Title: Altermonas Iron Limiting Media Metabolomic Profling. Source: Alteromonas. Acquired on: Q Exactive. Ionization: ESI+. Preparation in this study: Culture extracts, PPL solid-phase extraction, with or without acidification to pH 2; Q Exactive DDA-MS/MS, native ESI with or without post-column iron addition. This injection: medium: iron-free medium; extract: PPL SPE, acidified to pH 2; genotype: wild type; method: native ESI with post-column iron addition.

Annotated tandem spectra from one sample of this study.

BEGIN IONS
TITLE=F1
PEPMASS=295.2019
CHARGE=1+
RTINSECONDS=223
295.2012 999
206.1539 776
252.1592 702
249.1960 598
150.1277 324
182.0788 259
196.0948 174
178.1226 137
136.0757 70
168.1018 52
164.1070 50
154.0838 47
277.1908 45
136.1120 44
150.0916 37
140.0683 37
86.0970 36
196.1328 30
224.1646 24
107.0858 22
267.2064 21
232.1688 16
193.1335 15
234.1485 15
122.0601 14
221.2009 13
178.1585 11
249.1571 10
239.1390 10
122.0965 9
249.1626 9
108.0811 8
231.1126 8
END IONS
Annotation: Composition C16H27N2O3+; not identified further. Estimated probability 0.99.
Peaks: m/z 86.0970 C5H12N+; m/z 136.0757 C8H10NO+; m/z 136.1120 C9H14N+; m/z 150.0916 C9H12NO+; m/z 150.1277 C10H16N+; m/z 164.1070 C10H14NO+; m/z 168.1018 C9H14NO2+; m/z 178.1226 C11H16NO+; m/z 206.1539 C13H20NO+ (C3H7NO2 lost); m/z 249.1960 C15H25N2O+ (CH2O2 lost); m/z 252.1592 C14H22NO3+ (C2H5N lost); m/z 277.1908 C16H25N2O2+ (H2O lost); m/z 295.2012 C16H27N2O3+ (precursor)

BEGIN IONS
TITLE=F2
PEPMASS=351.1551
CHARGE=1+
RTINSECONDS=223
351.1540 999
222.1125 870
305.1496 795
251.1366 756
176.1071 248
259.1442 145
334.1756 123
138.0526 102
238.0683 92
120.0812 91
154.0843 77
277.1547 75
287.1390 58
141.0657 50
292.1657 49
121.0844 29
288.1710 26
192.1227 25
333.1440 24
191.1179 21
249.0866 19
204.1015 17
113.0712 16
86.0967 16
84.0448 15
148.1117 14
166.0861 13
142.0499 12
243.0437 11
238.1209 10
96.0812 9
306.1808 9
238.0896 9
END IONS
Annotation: Likely formula C15H24N2O6 ([M+Na]+, ion C15H24N2NaO6+). Estimated probability 0.92.
Peaks: m/z 120.0812 C8H10N+; m/z 138.0526 C5H9NNaO2+; m/z 141.0657 C6H9N2O2+; m/z 154.0843 C6H13NNaO2+; m/z 176.1071 C11H14NO+; m/z 222.1125 C12H16NO3+; m/z 238.0683 C9H13NNaO5+; m/z 251.1366 C11H20N2NaO3+; m/z 259.1442 C15H19N2O2+ (H5NaO4 lost); m/z 277.1547 C15H21N2O3+ (H3NaO3 lost); m/z 351.1540 C15H24N2NaO6+ (precursor)

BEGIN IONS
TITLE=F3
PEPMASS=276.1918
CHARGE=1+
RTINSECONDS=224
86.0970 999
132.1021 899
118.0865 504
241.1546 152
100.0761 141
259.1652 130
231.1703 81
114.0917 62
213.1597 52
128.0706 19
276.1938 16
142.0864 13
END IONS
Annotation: Likely formula C12H22N2O4 ([M+NH4]+, ion C12H26N3O4+). Class: Carboxylic acids and derivatives. Estimated probability 0.71.
Ranked candidates for C12H22N2O4 [M+NH4]+: CCC(C)C(NC(=O)C(NC=O)C(C)C)C(=O)O (in silico): 6%; CC(C)CC(NC(=O)C(NC=O)C(C)C)C(=O)O (in silico): 5%; not listed: 89%
Peaks: m/z 86.0970 C5H12N+; m/z 100.0761 C5H10NO+; m/z 114.0917 C6H12NO+; m/z 118.0865 C5H12NO2+; m/z 132.1021 C6H14NO2+; m/z 213.1597 C11H21N2O2+ (CH5NO2 lost); m/z 231.1703 C11H23N2O3+ (CH3NO lost); m/z 241.1546 C12H21N2O3+ (H2O + NH3 lost); m/z 259.1652 C12H23N2O4+ (NH3 lost); m/z 276.1938 C12H26N3O4+ (precursor)

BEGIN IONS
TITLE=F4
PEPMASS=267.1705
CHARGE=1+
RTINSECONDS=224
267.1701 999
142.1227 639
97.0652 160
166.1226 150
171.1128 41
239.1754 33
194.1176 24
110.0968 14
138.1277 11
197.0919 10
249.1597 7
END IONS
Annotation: Composition C14H23N2O3+; not identified further. Estimated probability 0.98.
Peaks: m/z 97.0652 C6H9O+; m/z 142.1227 C8H16NO+; m/z 166.1226 C10H16NO+; m/z 171.1128 C8H15N2O2+ (C6H8O lost); m/z 239.1754 C13H23N2O2+ (CO lost); m/z 267.1701 C14H23N2O3+ (precursor)

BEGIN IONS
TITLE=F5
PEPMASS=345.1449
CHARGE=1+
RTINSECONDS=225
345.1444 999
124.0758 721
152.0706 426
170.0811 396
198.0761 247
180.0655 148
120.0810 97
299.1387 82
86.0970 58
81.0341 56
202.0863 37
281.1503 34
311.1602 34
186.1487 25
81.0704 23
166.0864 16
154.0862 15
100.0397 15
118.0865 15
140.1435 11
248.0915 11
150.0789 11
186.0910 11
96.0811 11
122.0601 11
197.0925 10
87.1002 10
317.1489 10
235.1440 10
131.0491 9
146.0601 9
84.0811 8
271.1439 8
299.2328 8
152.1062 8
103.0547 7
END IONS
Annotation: Tentative composition C18H21N2O5+. Class: Carboxylic acids and derivatives. Estimated probability 0.86.
Peaks: m/z 81.0341 C5H5O+; m/z 86.0970 C5H12N+; m/z 120.0810 C8H10N+; m/z 124.0758 C7H10NO+; m/z 152.0706 C8H10NO2+; m/z 170.0811 C8H12NO3+; m/z 180.0655 C9H10NO3+; m/z 198.0761 C9H12NO4+; m/z 202.0863 C12H12NO2+; m/z 299.1387 C17H19N2O3+ (CH2O2 lost); m/z 345.1444 C18H21N2O5+ (precursor)

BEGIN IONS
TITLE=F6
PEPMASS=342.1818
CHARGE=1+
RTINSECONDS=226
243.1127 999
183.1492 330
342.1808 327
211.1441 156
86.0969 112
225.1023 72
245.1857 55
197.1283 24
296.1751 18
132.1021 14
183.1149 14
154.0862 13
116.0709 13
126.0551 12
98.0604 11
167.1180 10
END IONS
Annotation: Likely formula C19H23N3O3 ([M+H]+, ion C19H24N3O3+). Estimated probability 0.73.
Peaks: m/z 86.0969 C5H12N+; m/z 183.1492 C10H19N2O+; m/z 211.1441 C11H19N2O2+; m/z 225.1023 C14H13N2O+; m/z 243.1127 C14H15N2O2+ (C5H9NO lost); m/z 342.1808 C19H24N3O3+ (precursor)

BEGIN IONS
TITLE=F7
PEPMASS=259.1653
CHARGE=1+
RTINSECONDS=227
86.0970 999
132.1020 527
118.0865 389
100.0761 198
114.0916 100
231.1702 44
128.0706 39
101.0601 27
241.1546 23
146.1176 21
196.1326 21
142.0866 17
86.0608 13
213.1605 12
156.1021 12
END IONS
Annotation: Likely formula C12H22N2O4 ([M+H]+, ion C12H23N2O4+). Class: Carboxylic acids and derivatives. Estimated probability 0.98.
Peaks: m/z 86.0970 C5H12N+; m/z 100.0761 C5H10NO+; m/z 114.0916 C6H12NO+; m/z 118.0865 C5H12NO2+; m/z 132.1020 C6H14NO2+; m/z 231.1702 C11H23N2O3+ (CO lost)

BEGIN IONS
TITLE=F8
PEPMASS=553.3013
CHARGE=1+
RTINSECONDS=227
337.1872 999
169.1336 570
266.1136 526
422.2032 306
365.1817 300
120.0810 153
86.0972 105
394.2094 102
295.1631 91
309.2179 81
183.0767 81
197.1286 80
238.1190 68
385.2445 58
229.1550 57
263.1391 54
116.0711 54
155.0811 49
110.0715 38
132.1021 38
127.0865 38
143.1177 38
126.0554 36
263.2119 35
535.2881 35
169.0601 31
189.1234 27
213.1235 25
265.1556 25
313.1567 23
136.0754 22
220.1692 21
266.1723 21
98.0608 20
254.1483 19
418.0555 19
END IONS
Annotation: Likely formula C25H40N6O8 ([M+H]+, ion C25H41N6O8+). Class: Polypeptides. Estimated probability 0.96.
Peaks: m/z 86.0972 C5H12N+; m/z 116.0711 C5H10NO2+; m/z 120.0810 C8H10N+; m/z 155.0811 C7H11N2O2+; m/z 169.1336 C9H17N2O+; m/z 183.0767 C8H11N2O3+; m/z 197.1286 C10H17N2O2+; m/z 229.1550 C11H21N2O3+; m/z 238.1190 C11H16N3O3+; m/z 263.1391 C14H19N2O3+; m/z 266.1136 C12H16N3O4+; m/z 309.2179 C17H29N2O3+; m/z 365.1817 C17H25N4O5+; m/z 385.2445 C18H33N4O5+; m/z 394.2094 C18H28N5O5+; m/z 422.2032 C19H28N5O6+

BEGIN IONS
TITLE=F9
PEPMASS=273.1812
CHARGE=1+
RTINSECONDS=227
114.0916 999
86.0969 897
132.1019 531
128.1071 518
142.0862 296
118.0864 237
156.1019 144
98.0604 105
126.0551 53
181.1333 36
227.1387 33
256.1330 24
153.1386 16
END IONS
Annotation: Likely formula C13H24N2O4 ([M+H]+, ion C13H25N2O4+). Class: Carboxylic acids and derivatives. Estimated probability 0.99.
Ranked candidates for C13H24N2O4 [M+H]+: CC(=O)NC(CC(C)C)C(=O)NC(C(=O)O)C(C)C: 5%; CCC(C)C(NC(C)=O)C(=O)NC(C(=O)O)C(C)C (in silico): 5%; CC(=O)NC(C(=O)NC(CC(C)C)C(=O)O)C(C)C: 4%; not listed: 86%
Peaks: m/z 86.0969 C5H12N+; m/z 98.0604 C5H8NO+; m/z 114.0916 C6H12NO+; m/z 118.0864 C5H12NO2+; m/z 126.0551 C6H8NO2+; m/z 128.1071 C7H14NO+; m/z 132.1019 C6H14NO2+; m/z 142.0862 C7H12NO2+; m/z 156.1019 C8H14NO2+

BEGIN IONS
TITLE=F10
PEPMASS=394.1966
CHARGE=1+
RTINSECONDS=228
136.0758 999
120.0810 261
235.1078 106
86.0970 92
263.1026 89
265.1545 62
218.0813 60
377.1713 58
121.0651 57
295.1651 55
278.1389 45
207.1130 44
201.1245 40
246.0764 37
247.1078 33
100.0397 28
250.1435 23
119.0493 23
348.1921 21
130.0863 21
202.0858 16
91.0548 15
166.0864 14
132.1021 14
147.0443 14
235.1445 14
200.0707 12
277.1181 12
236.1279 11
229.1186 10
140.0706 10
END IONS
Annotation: Likely formula C19H27N3O6 ([M+H]+, ion C19H28N3O6+). Estimated probability 0.96.
Peaks: m/z 86.0970 C5H12N+; m/z 120.0810 C8H10N+; m/z 121.0651 C8H9O+; m/z 136.0758 C8H10NO+; m/z 201.1245 C9H17N2O3+; m/z 207.1130 C11H15N2O2+; m/z 218.0813 C12H12NO3+; m/z 235.1078 C12H15N2O3+; m/z 263.1026 C13H15N2O4+; m/z 265.1545 C14H21N2O3+; m/z 278.1389 C15H20NO4+; m/z 295.1651 C15H23N2O4+ (C4H5NO2 lost); m/z 377.1713 C19H25N2O6+ (NH3 lost)

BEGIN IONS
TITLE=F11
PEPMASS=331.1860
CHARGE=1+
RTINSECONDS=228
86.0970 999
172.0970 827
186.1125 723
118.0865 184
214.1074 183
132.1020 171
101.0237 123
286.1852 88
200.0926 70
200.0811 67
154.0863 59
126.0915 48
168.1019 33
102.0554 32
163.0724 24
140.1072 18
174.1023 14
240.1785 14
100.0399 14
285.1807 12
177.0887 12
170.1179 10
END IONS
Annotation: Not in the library, but it fragments like 2-(3-carboxypropanoylamino)-3-methylpentanoic acid (CCC(C)C(NC(=O)CCC(=O)O)C(=O)O) offset by +99.0684 = +C5H9NO. Ion C15H27N2O6+, neutral C15H26N2O6. The link is tentative.
Peaks: m/z 86.0970 C5H12N+; m/z 100.0399 C4H6NO2+; m/z 101.0237 C4H5O3+; m/z 132.1020 C6H14NO2+; m/z 154.0863 C8H12NO2+; m/z 168.1019 C9H14NO2+; m/z 172.0970 C8H14NO3+; m/z 186.1125 C9H16NO3+; m/z 200.0926 C9H14NO4+; m/z 214.1074 C10H16NO4+; m/z 285.1807 C14H25N2O4+ (CH2O2 lost)

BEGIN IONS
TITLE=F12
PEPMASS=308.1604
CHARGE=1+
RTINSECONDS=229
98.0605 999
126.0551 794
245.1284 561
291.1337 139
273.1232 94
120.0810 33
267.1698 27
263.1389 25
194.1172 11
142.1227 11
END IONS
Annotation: Composition C15H22N3O4+; not identified further. Class: Carboxylic acids and derivatives. Estimated probability 0.98.
Peaks: m/z 98.0605 C5H8NO+; m/z 126.0551 C6H8NO2+; m/z 245.1284 C14H17N2O2+ (CH5NO2 lost); m/z 273.1232 C15H17N2O3+ (H2O + NH3 lost); m/z 291.1337 C15H19N2O4+ (NH3 lost)

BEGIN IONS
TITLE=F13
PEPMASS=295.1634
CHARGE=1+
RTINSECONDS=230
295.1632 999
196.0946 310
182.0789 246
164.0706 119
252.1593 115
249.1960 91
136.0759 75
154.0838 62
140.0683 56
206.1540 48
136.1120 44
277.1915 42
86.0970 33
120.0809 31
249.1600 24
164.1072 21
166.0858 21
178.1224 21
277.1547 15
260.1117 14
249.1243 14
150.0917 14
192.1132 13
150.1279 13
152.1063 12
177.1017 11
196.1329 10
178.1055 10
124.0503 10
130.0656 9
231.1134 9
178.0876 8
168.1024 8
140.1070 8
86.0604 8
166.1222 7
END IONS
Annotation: Likely formula C13H24N2O4 ([M+Na]+, ion C13H24N2NaO4+). Class: Carboxylic acids and derivatives. Estimated probability 0.96.
Peaks: m/z 86.0970 C5H12N+; m/z 120.0809 C8H10N+; m/z 136.0759 C8H10NO+; m/z 136.1120 C9H14N+; m/z 140.0683 C5H11NNaO2+; m/z 150.0917 C9H12NO+; m/z 150.1279 C10H16N+; m/z 154.0838 C6H13NNaO2+; m/z 164.1072 C10H14NO+; m/z 166.0858 C9H12NO2+; m/z 178.1224 C11H16NO+; m/z 182.0789 C7H13NNaO3+; m/z 196.0946 C8H15NNaO3+ (C5H9NO lost); m/z 206.1540 C13H20NO+ (H4NNaO3 lost); m/z 295.1632 C13H24N2NaO4+ (precursor)

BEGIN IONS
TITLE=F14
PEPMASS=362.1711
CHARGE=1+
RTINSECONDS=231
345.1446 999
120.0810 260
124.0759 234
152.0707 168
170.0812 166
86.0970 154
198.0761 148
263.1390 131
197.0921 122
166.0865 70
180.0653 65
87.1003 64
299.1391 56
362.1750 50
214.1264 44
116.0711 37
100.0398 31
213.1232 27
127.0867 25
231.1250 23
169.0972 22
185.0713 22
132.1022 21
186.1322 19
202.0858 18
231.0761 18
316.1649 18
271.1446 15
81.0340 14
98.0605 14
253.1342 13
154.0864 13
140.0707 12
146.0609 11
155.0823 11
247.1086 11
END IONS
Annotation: Likely formula C18H23N3O5 ([M+H]+, ion C18H24N3O5+). Class: Carboxylic acids and derivatives. Estimated probability 0.92.
Ranked candidates for C18H23N3O5 [M+H]+: NC(=O)CCC(=O)N1CCCC1C(=O)NC(Cc1ccccc1)C(=O)O (in silico): 22%; not listed: 78%
Peaks: m/z 86.0970 C5H12N+; m/z 120.0810 C8H10N+; m/z 124.0759 C7H10NO+; m/z 152.0707 C8H10NO2+; m/z 166.0865 C9H12NO2+; m/z 170.0812 C8H12NO3+; m/z 180.0653 C9H10NO3+; m/z 197.0921 C9H13N2O3+; m/z 198.0761 C9H12NO4+; m/z 263.1390 C14H19N2O3+ (C4H5NO2 lost); m/z 299.1391 C17H19N2O3+ (CH5NO2 lost); m/z 345.1446 C18H21N2O5+ (NH3 lost); m/z 362.1750 C18H24N3O5+ (precursor)

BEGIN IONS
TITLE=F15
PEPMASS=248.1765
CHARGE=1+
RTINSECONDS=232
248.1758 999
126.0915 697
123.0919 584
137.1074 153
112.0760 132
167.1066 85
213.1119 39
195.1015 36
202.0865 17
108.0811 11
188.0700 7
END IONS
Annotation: Composition C14H22N3O+; not identified further. Estimated probability 0.97.
Peaks: m/z 112.0760 C6H10NO+; m/z 123.0919 C7H11N2+; m/z 126.0915 C7H12NO+; m/z 137.1074 C8H13N2+; m/z 248.1758 C14H22N3O+ (precursor)

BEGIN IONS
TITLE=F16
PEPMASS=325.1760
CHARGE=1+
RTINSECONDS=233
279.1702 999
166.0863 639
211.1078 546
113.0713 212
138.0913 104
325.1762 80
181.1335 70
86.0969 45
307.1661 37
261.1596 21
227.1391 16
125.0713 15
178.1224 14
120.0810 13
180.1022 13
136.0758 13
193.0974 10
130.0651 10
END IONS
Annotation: Likely formula C16H24N2O5 ([M+H]+, ion C16H25N2O5+). Class: Carboxylic acids and derivatives. Estimated probability 0.74.
Peaks: m/z 86.0969 C5H12N+; m/z 113.0713 C5H9N2O+; m/z 138.0913 C8H12NO+; m/z 166.0863 C9H12NO2+; m/z 181.1335 C10H17N2O+; m/z 211.1078 C10H15N2O3+; m/z 279.1702 C15H23N2O3+ (CH2O2 lost); m/z 325.1762 C16H25N2O5+ (precursor)

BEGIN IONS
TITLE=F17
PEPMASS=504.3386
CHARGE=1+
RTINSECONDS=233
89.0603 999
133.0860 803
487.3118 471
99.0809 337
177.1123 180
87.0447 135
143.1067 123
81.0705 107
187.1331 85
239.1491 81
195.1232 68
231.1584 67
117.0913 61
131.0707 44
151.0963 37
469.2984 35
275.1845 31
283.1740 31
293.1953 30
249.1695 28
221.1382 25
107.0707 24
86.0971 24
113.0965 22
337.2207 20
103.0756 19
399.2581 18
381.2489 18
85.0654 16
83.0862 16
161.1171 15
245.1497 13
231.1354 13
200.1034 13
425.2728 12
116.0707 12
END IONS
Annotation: Likely formula C22H46O11 ([M+NH4]+, ion C22H50NO11+). Class: Organooxygen compounds. Estimated probability 1.00.
Peaks: m/z 81.0705 C6H9+; m/z 87.0447 C4H7O2+; m/z 89.0603 C4H9O2+; m/z 99.0809 C6H11O+; m/z 117.0913 C6H13O2+; m/z 131.0707 C6H11O3+; m/z 133.0860 C6H13O3+; m/z 143.1067 C8H15O2+; m/z 177.1123 C8H17O4+; m/z 187.1331 C10H19O3+; m/z 195.1232 C8H19O5+; m/z 231.1584 C12H23O4+; m/z 239.1491 C10H23O6+; m/z 487.3118 C22H47O11+ (NH3 lost)

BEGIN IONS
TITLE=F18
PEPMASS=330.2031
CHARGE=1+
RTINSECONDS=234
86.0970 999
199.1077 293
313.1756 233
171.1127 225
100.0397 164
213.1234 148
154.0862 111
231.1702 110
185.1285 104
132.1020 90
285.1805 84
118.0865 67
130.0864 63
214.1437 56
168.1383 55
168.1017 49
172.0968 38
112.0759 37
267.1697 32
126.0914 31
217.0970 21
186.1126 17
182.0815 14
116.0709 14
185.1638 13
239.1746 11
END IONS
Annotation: Likely formula C15H27N3O5 ([M+H]+, ion C15H28N3O5+). Estimated probability 0.73.
Peaks: m/z 86.0970 C5H12N+; m/z 100.0397 C4H6NO2+; m/z 118.0865 C5H12NO2+; m/z 130.0864 C6H12NO2+; m/z 132.1020 C6H14NO2+; m/z 154.0862 C8H12NO2+; m/z 168.1017 C9H14NO2+; m/z 168.1383 C10H18NO+; m/z 171.1127 C8H15N2O2+; m/z 185.1285 C9H17N2O2+; m/z 199.1077 C9H15N2O3+; m/z 213.1234 C10H17N2O3+; m/z 214.1437 C11H20NO3+; m/z 231.1702 C11H23N2O3+ (C4H5NO2 lost); m/z 285.1805 C14H25N2O4+ (CH3NO lost); m/z 313.1756 C15H25N2O5+ (NH3 lost)
